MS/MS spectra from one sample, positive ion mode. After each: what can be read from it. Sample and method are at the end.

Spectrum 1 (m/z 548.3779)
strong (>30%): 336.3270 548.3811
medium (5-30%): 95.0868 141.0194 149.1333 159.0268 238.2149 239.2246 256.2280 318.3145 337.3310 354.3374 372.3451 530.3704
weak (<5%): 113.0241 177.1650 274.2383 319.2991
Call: C28H54NO9+; most likely C28H53NO9 as [M+H]+. No structure assigned. Likely class: Carboxylic acids and derivatives. (p = 0.92). Retention time: 175 s.
Structure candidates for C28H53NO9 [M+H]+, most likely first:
CCCCC(C)C(OC(=O)CC(CC(=O)O)C(=O)O)C(O)CC(C)CCCCCCC(O)CC(O)C(C)N (in silico): 11%
CCCCC(C)C(O)C(CC(C)CCCCCCC(O)CC(O)C(C)N)OC(=O)CC(CC(=O)O)C(=O)O (in silico): 7%
not listed: 82%

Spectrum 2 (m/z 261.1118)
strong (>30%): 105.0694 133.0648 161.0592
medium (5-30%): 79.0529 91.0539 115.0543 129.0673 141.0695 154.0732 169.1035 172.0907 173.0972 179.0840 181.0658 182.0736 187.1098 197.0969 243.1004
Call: Composition C15H17O4+; not identified further. (p = 0.99). Retention time: 179 s.

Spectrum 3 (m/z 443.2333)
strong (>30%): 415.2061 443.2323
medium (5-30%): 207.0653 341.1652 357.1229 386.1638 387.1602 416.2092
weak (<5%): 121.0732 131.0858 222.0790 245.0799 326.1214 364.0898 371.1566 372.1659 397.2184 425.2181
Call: Composition C28H31N2O3+; not identified further. Likely class: Benzopyrans. (p = 0.97). Retention time: 209 s.

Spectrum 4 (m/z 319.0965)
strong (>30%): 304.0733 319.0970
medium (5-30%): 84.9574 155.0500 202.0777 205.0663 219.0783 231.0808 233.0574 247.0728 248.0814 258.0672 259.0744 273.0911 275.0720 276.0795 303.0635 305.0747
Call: C20H15O4+; most likely C20H14O4 as [M+H]+. No structure assigned. (p = 0.92). Retention time: 233 s.

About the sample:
Acquired on: Maxis II HD Bruker q-TOF
Run type: standard
Data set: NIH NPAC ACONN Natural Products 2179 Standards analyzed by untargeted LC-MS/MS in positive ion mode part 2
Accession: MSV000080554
